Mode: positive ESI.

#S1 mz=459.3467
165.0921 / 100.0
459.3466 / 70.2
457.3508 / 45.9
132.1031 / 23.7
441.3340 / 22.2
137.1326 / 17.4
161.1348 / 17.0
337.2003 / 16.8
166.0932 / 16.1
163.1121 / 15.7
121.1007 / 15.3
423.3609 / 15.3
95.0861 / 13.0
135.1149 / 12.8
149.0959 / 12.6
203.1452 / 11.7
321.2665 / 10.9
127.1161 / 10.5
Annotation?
Fragment formulas: 441.3340 C29H45O3+, 165.0921 C10H13O2+. Composition C29H47O4+; not identified further. Estimated probability 0.91. tR 9.8 min.

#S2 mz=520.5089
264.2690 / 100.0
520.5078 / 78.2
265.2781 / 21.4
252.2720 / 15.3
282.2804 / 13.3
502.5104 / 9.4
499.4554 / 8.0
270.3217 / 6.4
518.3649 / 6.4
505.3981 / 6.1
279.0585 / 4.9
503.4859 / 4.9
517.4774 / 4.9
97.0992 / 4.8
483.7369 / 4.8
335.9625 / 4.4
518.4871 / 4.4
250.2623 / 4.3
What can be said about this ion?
Main product ions: 282.2804 C18H36NO+, 264.2690 C18H34N+. Composition C34H66NO2+; not identified further. Class: Sphingolipids. Estimated probability 1.00. tR 13.8 min.

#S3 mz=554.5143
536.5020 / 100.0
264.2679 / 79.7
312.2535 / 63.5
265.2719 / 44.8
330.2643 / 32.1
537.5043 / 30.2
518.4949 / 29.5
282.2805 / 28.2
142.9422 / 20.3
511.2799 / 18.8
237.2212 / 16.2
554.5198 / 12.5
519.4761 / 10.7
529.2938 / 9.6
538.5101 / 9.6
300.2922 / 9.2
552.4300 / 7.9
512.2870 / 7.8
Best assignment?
Main product ions: 536.5020 C34H66NO3+, 518.4949 C34H64NO2+, 330.2643 C18H36NO4+, 312.2535 C18H34NO3+, 282.2805 C18H36NO+, 264.2679 C18H34N+. C34H68NO4+; most likely C34H67NO4 as [M+H]+. No structure assigned. Class: Sphingolipids. Estimated probability 0.94. tR 13.4 min.

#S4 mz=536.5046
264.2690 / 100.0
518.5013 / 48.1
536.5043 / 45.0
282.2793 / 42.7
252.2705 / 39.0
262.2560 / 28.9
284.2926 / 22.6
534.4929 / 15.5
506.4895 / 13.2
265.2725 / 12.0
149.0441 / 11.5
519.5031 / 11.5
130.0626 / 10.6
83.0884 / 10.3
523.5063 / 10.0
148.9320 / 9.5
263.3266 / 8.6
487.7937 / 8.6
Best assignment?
Main product ions: 282.2793 C18H36NO+, 264.2690 C18H34N+. Cer 18:1;O2/16:1, C34H65NO3, [M+H]+; ceramide by its class-specific fragments. tR 13.3 min.

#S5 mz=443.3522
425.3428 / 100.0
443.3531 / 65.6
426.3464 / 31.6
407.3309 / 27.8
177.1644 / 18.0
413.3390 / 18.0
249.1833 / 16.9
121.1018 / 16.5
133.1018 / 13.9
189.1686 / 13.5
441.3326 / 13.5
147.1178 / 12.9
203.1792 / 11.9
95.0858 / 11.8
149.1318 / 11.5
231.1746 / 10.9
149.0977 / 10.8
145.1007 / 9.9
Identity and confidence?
Main product ions: 425.3428 C29H45O2+, 413.3390 C28H45O2+, 407.3309 C29H43O+, 177.1644 C13H21+. Composition C29H47O3+; not identified further. Estimated probability 1.00. tR 6.7 min.

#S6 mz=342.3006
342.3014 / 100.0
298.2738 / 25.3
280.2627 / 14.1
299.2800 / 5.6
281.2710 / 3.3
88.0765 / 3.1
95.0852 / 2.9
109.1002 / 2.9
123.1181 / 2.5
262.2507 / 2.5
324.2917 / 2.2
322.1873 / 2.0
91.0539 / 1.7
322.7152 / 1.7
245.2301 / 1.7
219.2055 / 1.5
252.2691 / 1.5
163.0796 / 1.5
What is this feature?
Main product ions: 298.2738 C18H36NO2+, 280.2627 C18H34NO+, 88.0765 C4H10NO+. C20H40NO3+; most likely C20H39NO3 as [M+H]+. No structure assigned. Estimated probability 0.80. tR 7.0 min.
Ranked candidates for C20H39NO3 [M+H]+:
- 4-(2-aminoethyl)-2-(1-hydroxyethyl)hexadec-9-enoic acid, CCCCCCC=CCCCCC(CCN)CC(C(=O)O)C(C)O (0.07)
- CCCCCCC=CCCCC(CCC(C(=O)O)C(C)O)CNC (0.05)
- other (0.88)

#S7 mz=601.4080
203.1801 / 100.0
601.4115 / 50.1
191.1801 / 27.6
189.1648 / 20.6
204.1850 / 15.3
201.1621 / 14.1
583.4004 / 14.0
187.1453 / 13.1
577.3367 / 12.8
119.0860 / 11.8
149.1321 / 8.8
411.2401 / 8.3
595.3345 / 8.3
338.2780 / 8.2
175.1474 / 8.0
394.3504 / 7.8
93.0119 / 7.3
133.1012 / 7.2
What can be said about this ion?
Fragment formulas: 583.4004 C36H55O6+, 203.1801 C15H23+, 191.1801 C14H23+, 189.1648 C14H21+, 149.1321 C11H17+, 119.0860 C9H11+. Composition C36H57O7+; not identified further. Class: Prenol lipids. Estimated probability 0.98. tR 7.3 min.

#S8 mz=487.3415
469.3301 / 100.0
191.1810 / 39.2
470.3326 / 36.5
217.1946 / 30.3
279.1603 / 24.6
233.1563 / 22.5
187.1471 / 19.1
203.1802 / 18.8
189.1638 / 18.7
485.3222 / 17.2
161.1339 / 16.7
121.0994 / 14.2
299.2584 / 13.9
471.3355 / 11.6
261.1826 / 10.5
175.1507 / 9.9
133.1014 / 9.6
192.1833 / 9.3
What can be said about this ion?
Fragments: 469.3301 C30H45O4+, 279.1603 C16H23O4+, 217.1946 C16H25+, 191.1810 C14H23+. Composition C30H47O5+; not identified further. Estimated probability 0.94. tR 6.6 min.

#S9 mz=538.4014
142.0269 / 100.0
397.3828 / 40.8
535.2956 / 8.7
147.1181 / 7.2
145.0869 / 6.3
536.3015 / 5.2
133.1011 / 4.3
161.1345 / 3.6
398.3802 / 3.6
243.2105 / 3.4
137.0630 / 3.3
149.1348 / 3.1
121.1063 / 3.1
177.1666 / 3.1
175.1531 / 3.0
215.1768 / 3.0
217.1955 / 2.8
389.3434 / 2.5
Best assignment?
Fragment formulas: 397.3828 C29H49+, 142.0269 C2H9NO4P+. C31H57NO4P+; most likely C31H56NO4P as [M+H]+. No structure assigned. Class: Steroids and steroid derivatives. Estimated probability 0.73. tR 10.0 min.
Ranked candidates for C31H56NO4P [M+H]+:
- CCC(CCC(C)C1CCC2C3CC=C4CC(OP(=O)(O)OCCN)CCC4(C)C3CCC12C)C(C)C (0.30)
- other (0.70)

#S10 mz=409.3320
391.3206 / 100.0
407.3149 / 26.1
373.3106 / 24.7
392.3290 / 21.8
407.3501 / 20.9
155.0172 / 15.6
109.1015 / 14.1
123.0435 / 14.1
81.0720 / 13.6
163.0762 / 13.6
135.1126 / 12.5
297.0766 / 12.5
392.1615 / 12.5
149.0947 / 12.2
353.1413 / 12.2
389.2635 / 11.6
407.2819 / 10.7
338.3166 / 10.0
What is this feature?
Main product ions: 391.3206 C25H43O3+, 373.3106 C25H41O2+, 123.0435 C7H7O2+, 109.1015 C8H13+. Composition C25H45O4+; not identified further. Estimated probability 0.91. tR 8.3 min.

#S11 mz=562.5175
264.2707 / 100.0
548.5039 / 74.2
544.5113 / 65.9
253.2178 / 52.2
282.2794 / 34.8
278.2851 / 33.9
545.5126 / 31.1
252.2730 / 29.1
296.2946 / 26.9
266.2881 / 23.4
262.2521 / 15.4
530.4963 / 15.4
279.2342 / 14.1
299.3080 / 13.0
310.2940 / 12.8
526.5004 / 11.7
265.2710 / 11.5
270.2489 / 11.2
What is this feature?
Fragment formulas: 548.5039 C35H66NO3+, 544.5113 C36H66NO2+, 282.2794 C18H36NO+, 278.2851 C19H36N+, 264.2707 C18H34N+, 253.2178 C16H29O2+. Level 3: Cer 36:3;O2 | C36H67NO3 | [M+H]+. tR 13.3 min.

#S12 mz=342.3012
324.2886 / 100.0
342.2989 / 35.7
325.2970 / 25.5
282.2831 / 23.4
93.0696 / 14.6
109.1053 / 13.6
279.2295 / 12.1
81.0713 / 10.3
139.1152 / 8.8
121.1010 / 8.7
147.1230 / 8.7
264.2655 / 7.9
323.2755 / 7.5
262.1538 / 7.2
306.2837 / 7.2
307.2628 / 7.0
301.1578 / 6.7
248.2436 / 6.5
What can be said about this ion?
Fragments: 324.2886 C20H38NO2+, 93.0696 C7H9+, 81.0713 C6H9+. Composition C20H40NO3+; not identified further. Estimated probability 0.95. tR 8.1 min.

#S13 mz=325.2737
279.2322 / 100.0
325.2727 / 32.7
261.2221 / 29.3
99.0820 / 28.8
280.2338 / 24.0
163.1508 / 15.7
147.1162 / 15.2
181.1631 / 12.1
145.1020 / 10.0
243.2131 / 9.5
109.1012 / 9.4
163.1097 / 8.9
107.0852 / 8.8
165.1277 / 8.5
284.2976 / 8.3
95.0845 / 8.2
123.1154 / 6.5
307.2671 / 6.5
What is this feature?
Fragment formulas: 279.2322 C18H31O2+, 261.2221 C18H29O+. Composition C20H37O3+; not identified further. Estimated probability 1.00. tR 10.2 min.

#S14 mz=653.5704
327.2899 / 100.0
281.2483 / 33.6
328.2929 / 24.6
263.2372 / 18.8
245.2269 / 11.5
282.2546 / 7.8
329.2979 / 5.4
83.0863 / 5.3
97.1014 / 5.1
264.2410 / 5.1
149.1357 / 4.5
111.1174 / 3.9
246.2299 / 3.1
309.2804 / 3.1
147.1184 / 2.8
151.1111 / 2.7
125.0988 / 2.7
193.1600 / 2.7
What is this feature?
Fragment formulas: 327.2899 C20H39O3+, 281.2483 C18H33O2+, 263.2372 C18H31O+. Composition C40H77O6+; not identified further. Estimated probability 0.94. tR 9.6 min.

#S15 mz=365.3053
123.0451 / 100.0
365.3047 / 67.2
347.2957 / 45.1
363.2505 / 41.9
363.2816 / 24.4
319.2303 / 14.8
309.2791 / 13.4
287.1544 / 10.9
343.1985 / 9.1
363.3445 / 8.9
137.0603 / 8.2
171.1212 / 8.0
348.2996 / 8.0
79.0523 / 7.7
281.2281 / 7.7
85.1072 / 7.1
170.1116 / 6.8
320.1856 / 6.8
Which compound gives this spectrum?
Fragment formulas: 347.2957 C23H39O2+, 309.2791 C20H37O2+, 281.2281 C21H29+, 137.0603 C8H9O2+, 123.0451 C7H7O2+. Composition C23H41O3+; not identified further. Estimated probability 0.94. tR 8.8 min.

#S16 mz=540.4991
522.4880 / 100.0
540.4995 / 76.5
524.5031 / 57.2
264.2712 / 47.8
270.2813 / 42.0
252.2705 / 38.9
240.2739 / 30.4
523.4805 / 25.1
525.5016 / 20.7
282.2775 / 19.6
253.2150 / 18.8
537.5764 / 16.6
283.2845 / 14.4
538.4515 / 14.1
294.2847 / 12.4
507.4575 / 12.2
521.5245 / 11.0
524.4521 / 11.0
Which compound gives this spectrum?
Main product ions: 522.4880 C33H64NO3+, 270.2813 C17H36NO+, 264.2712 C18H34N+. Composition C33H66NO4+; not identified further. Estimated probability 0.99. tR 12.7 min.

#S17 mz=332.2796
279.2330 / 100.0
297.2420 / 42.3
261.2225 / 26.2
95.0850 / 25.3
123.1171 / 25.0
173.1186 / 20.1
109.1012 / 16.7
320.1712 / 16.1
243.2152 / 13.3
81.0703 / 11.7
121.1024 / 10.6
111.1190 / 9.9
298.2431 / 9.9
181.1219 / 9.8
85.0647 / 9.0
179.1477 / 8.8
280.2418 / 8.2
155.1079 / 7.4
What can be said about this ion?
C18H38NO4+; most likely C18H34O4 as [M+NH4]+. No structure assigned. Estimated probability 0.94. tR 6.1 min.

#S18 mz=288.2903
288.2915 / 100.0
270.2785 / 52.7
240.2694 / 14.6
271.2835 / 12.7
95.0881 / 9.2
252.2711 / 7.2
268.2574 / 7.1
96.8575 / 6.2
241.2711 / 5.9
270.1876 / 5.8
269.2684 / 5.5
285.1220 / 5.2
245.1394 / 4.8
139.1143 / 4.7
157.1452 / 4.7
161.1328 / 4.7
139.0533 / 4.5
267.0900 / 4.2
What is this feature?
Assigned ions: 270.2785 C17H36NO+, 252.2711 C17H34N+, 240.2694 C16H34N+. Composition C17H38NO2+; not identified further. Estimated probability 0.99. tR 6.6 min.

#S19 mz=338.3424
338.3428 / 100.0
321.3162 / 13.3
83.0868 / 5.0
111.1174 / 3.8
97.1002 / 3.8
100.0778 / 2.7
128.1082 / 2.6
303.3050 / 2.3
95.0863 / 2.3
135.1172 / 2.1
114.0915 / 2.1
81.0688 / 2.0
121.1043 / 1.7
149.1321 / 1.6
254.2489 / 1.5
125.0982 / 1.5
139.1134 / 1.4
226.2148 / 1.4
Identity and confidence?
Main product ions: 321.3162 C22H41O+, 83.0868 C6H11+. Composition C22H44NO+; not identified further. Class: Fatty Acyls. Estimated probability 1.00. tR 11.5 min.

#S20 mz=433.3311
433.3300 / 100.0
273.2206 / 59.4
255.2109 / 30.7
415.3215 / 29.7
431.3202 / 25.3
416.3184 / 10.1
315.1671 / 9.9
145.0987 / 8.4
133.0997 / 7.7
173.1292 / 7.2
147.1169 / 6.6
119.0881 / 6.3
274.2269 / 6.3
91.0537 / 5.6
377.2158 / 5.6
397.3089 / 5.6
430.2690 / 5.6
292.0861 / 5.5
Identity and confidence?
Fragments: 415.3215 C27H43O3+, 273.2206 C19H29O+, 255.2109 C19H27+. Composition C27H45O4+; not identified further. Estimated probability 0.99. tR 8.0 min.
Ranked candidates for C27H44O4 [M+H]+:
- CC1COC(C2(O)OC3CC4C5CCC6CC(O)CCC6(C)C5CCC4(C)C3C2C)C1 (0.14)
- CC1COC2(OC3CC4C5CCC6CC(O)CCC6(C)C5CCC4(C)C3C2C)C1CO (0.11)
- CC1COC2(OC3CC4C5CCC6CC(O)CCC6(C)C5CCC4(C)C3C2C)C(O)C1 (0.08)
- Barbourgenin, CC1C2C(CC3C4CCC5CC(O)CCC5(C)C4CCC32C)OC12CCC(CO)CO2 (0.04)
- other (0.63)

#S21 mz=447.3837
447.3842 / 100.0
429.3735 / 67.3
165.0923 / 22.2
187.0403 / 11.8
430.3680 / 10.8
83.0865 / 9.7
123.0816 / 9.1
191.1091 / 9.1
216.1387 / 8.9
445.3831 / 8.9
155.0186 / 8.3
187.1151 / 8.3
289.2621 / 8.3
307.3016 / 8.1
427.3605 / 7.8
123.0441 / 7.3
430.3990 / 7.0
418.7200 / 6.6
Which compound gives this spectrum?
Peaks explained: 429.3735 C29H49O2+, 165.0923 C10H13O2+, 83.0865 C6H11+. Composition C29H51O3+; not identified further. Estimated probability 0.93. tR 11.4 min.
Ranked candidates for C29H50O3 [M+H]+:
- Tocopherylquinone, CC1=C(C)C(=O)C(CCC(C)(O)CCCC(C)CCCC(C)CCCC(C)C)=C(C)C1=O (0.46)
- CCCCCCCCCCCCCCCCC(C)(O)CCC1=C(C)C(=O)C(C)=C(C)C1=O (0.08)
- other (0.46)

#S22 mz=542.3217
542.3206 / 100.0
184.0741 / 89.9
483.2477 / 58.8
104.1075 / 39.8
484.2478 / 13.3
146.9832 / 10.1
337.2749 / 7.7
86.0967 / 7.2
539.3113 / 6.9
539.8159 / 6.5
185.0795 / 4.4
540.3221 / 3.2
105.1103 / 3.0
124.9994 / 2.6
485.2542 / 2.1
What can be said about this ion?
Main product ions: 484.2478 C22H40NNaO7P+, 483.2477 C23H41NaO7P+, 104.1075 C5H14NO+, 86.0967 C5H12N+. Composition C26H50NNaO7P+; not identified further. Class: Glycerophospholipids. Estimated probability 0.97. tR 7.2 min.

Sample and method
Source: Mus musculus
Acquired on: maXis
Study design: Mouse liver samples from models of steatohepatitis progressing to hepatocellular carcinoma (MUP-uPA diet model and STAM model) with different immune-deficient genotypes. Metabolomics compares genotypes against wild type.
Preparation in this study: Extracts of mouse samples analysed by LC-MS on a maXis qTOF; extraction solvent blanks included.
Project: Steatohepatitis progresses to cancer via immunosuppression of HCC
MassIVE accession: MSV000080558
